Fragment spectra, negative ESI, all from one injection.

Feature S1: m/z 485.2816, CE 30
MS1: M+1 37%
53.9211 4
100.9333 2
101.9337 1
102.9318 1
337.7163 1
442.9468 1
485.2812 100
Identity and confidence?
Not annotated. Elutes at 7.1 min.

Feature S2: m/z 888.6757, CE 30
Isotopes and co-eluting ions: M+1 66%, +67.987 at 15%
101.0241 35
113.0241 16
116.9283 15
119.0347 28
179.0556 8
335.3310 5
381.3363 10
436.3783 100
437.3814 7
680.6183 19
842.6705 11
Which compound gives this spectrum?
Composition C49H94NO12-; not identified further. Confidence 0.99. Elutes at 7.2 min.
Peak assignments: 101.0241 C4H5O3-; 113.0241 C5H5O3-; 119.0347 C4H7O4-; 179.0556 C6H11O6-; 335.3310 C23H43O-; 381.3363 C24H45O3-; 436.3783 C27H50NO3-; 680.6183 C42H82NO5-; 842.6705 C48H92NO10-

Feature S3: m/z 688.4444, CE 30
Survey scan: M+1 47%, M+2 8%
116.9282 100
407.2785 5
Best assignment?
Unassigned. Elutes at 7.1 min.

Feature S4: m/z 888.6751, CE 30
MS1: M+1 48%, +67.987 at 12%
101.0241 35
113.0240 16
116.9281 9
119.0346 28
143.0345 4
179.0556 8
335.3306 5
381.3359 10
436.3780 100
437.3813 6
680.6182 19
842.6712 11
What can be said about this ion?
Composition C49H94NO12-; not identified further. Confidence 0.99. Elutes at 7.1 min.
Peak assignments: 101.0241 C4H5O3-; 113.0240 C5H5O3-; 119.0346 C4H7O4-; 143.0345 C6H7O4-; 179.0556 C6H11O6-; 335.3306 C23H43O-; 381.3359 C24H45O3-; 436.3780 C27H50NO3-; 680.6182 C42H82NO5-; 842.6712 C48H92NO10-

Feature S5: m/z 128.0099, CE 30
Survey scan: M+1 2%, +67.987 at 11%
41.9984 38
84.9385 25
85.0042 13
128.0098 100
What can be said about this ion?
Composition C3H2N3O3-; not identified further. Confidence 1.00. Elutes at 7.1 min.
Peak assignments: 41.9984 CNO-; 85.0042 C2HN2O2-; 128.0098 precursor

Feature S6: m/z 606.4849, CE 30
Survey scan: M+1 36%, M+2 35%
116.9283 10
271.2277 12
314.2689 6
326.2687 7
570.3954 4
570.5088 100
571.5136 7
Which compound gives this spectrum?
Likely formula C34H69NO5 ([M+Cl]-, ion C34H69ClNO5-). Confidence 0.98. Elutes at 7.1 min.
Peak assignments: 271.2277 C16H31O3-; 314.2689 C18H36NO3-; 326.2687 C19H36NO3-; 570.5088 C34H68NO5-

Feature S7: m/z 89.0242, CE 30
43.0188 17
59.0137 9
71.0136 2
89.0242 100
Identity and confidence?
Composition C3H5O3-; not identified further. Confidence 1.00. Elutes at 7.2 min.
Peak assignments: 43.0188 C2H3O-; 59.0137 C2H3O2-; 71.0136 C3H3O2-; 89.0242 precursor

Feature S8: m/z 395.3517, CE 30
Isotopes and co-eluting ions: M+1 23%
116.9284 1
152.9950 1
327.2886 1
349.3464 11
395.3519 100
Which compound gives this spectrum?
Composition C25H47O3-; not identified further. Likely class: Fatty Acyls. Confidence 1.00. Elutes at 7.1 min.
Peak assignments: 349.3464 C24H45O-; 395.3519 precursor

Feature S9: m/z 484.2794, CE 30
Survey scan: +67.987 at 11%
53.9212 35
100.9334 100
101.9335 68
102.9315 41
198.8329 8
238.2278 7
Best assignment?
No annotation. Elutes at 7.2 min.

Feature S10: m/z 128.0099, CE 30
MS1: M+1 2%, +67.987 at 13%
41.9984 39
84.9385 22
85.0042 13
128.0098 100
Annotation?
Composition C3H2N3O3-; not identified further. Confidence 1.00. Elutes at 7.2 min.
Peak assignments: 41.9984 CNO-; 85.0042 C2HN2O2-; 128.0098 precursor

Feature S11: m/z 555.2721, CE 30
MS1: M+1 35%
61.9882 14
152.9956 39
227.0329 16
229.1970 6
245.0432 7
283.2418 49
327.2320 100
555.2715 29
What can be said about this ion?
Fragments are those of a lysophosphatidylglycerol. Mass fits LPG 22:6, C28H45O9P, as [M-H]-. Elutes at 7.1 min.
Peak assignments: 152.9956 C3H6O5P-; 227.0329 C6H12O7P-; 245.0432 C6H14O8P-; 283.2418 C21H31-; 327.2320 C22H31O2-; 555.2715 precursor

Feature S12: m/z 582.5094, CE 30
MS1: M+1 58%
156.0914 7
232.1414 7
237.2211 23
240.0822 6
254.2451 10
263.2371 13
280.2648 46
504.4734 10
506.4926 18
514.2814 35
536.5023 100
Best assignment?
Composition C35H68NO5-; not identified further. Likely class: Sphingolipids. Confidence 1.00. Elutes at 7.1 min.
Peak assignments: 237.2211 C16H29O-; 263.2371 C18H31O-; 280.2648 C18H34NO-; 506.4926 C33H64NO2-; 536.5023 C34H66NO3-

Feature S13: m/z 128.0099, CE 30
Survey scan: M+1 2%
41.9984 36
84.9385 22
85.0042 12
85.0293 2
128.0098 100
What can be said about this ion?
Composition C3H2N3O3-; not identified further. Confidence 1.00. Elutes at 7.1 min.
Peak assignments: 41.9984 CNO-; 85.0042 C2HN2O2-; 128.0098 precursor

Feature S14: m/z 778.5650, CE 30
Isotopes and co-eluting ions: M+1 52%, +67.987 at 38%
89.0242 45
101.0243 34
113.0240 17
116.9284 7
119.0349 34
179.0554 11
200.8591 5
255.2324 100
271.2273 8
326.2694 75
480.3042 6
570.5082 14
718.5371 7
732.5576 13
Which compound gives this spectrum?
Composition C41H80NO12-; not identified further. Confidence 0.98. Elutes at 7.1 min.
Peak assignments: 89.0242 C3H5O3-; 101.0243 C4H5O3-; 113.0240 C5H5O3-; 119.0349 C4H7O4-; 179.0554 C6H11O6-; 255.2324 C16H31O2-; 271.2273 C16H31O3-; 326.2694 C19H36NO3-; 570.5082 C34H68NO5-

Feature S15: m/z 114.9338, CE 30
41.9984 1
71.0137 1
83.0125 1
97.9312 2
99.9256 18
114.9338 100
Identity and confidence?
No annotation. Elutes at 7.2 min.

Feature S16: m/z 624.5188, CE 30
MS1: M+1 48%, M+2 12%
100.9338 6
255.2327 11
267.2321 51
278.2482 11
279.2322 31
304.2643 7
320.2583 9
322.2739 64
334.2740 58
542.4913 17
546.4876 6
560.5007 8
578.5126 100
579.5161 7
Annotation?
Composition C37H70NO6-; not identified further. Confidence 0.99. Elutes at 7.1 min.
Peak assignments: 255.2327 C16H31O2-; 267.2321 C17H31O2-; 278.2482 C18H32NO-; 279.2322 C18H31O2-; 304.2643 C20H34NO-; 320.2583 C20H34NO2-; 322.2739 C20H36NO2-; 334.2740 C21H36NO2-; 546.4876 C35H64NO3-; 578.5126 C36H68NO4-

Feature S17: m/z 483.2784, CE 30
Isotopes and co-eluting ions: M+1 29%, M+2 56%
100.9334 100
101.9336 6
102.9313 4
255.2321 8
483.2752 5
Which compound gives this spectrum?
Unassigned. Elutes at 7.2 min.

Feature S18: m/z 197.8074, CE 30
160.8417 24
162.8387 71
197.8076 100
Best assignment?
No annotation. Elutes at 7.0 min.

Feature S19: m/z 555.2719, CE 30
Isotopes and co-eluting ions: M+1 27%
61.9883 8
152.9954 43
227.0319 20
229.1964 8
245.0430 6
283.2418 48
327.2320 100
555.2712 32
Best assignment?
Lipid: LPG 22:6 (C28H45O9P, [M-H]-). Double-bond position and branching are not determined. Elutes at 7.2 min.
Peak assignments: 152.9954 C3H6O5P-; 227.0319 C6H12O7P-; 229.1964 C17H25-; 245.0430 C6H14O8P-; 283.2418 C21H31-; 327.2320 C22H31O2-; 555.2712 precursor

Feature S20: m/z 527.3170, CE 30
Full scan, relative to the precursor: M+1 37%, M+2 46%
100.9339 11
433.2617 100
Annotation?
Not annotated. Elutes at 7.1 min.

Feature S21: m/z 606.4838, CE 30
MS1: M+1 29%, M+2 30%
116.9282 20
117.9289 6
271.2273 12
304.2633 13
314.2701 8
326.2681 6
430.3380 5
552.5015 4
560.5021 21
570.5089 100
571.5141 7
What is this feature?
Likely formula C34H69NO5 ([M+Cl]-, ion C34H69ClNO5-). Likely class: Sphingolipids. Confidence 0.98. Elutes at 7.2 min.
Peak assignments: 271.2273 C16H31O3-; 304.2633 C20H34NO-; 314.2701 C18H36NO3-; 570.5089 C34H68NO5-

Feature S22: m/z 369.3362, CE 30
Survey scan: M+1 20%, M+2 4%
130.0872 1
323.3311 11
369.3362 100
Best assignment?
Composition C23H45O3-; not identified further. Confidence 0.99. Elutes at 7.1 min.
Peak assignments: 323.3311 C22H43O-; 369.3362 precursor

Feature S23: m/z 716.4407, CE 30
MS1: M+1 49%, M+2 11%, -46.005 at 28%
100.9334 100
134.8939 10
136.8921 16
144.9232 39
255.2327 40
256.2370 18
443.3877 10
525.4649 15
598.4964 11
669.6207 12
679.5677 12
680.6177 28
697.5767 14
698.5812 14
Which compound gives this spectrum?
No confident match or formula. Elutes at 7.1 min.

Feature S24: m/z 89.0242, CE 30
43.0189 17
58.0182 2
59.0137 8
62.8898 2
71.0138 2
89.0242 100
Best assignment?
Composition C3H5O3-; not identified further. Possibly formed in the source. Confidence 1.00. Elutes at 7.1 min.
Peak assignments: 43.0189 C2H3O-; 59.0137 C2H3O2-; 71.0138 C3H3O2-; 89.0242 precursor

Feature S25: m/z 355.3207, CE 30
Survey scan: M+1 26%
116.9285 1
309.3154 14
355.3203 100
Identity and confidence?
Composition C22H43O3-; not identified further. Confidence 1.00. Elutes at 7.2 min.
Peak assignments: 309.3154 C21H41O-; 355.3203 precursor

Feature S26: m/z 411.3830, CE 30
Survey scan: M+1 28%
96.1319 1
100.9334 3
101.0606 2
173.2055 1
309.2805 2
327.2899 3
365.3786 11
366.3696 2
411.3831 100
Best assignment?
Composition C26H51O3-; not identified further. Confidence 0.93. Elutes at 7.1 min.
Peak assignments: 101.0606 C5H9O2-; 327.2899 C20H39O3-; 365.3786 C25H49O-; 411.3831 precursor

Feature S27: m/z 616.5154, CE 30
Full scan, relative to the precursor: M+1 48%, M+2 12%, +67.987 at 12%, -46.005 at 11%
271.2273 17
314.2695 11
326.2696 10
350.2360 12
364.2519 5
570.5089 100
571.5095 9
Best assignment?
Composition C35H70NO7-; not identified further. Likely class: Sphingolipids. Confidence 0.99. Elutes at 7.2 min.
Peak assignments: 271.2273 C16H31O3-; 314.2695 C18H36NO3-; 326.2696 C19H36NO3-; 570.5089 C34H68NO5-

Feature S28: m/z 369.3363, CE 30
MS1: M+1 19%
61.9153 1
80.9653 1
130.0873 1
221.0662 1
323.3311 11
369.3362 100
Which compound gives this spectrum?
Composition C23H45O3-; not identified further. Confidence 0.99. Elutes at 7.2 min.
Peak assignments: 323.3311 C22H43O-; 369.3362 precursor

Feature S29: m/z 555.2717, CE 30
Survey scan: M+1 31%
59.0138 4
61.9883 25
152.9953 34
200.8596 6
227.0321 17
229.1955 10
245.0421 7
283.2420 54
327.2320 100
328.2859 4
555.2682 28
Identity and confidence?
LPG 22:6, C28H45O9P, [M-H]-; lysophosphatidylglycerol by its class-specific fragments. Double-bond position and branching are not determined. Elutes at 7.1 min.
Peak assignments: 59.0138 C2H3O2-; 152.9953 C3H6O5P-; 227.0321 C6H12O7P-; 229.1955 C17H25-; 245.0421 C6H14O8P-; 283.2420 C21H31-; 327.2320 C22H31O2-; 555.2682 precursor

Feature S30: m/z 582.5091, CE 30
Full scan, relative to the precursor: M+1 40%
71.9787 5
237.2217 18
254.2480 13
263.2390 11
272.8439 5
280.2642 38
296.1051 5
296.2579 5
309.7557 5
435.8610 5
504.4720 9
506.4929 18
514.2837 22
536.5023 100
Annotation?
Composition C35H68NO5-; not identified further. Confidence 1.00. Elutes at 7.1 min.
Peak assignments: 237.2217 C16H29O-; 254.2480 C16H32NO-; 280.2642 C18H34NO-; 296.2579 C18H34NO2-; 506.4929 C33H64NO2-; 536.5023 C34H66NO3-

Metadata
Species: Mus musculus
MS platform: Thermo Orbitrap Exploris 120
Preparation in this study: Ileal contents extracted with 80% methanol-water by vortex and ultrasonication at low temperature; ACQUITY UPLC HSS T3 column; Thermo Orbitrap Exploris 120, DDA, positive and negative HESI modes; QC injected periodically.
Study design: Young mice were gavaged with sodium fluoride at low or high dose or with saline for 8 weeks to test how fluoride affects the intestinal barrier and gut microbiota. Ileal contents were profiled by untargeted metabolomics to link metabolite changes to barrier and cytoskeleton effects.
Run details: material: ileal contents; dose: 12 mg/kg; treatment: sodium fluoride (gavage); extract: 80% methanol-water; strain: C57BL/6J; time: 8 weeks
Data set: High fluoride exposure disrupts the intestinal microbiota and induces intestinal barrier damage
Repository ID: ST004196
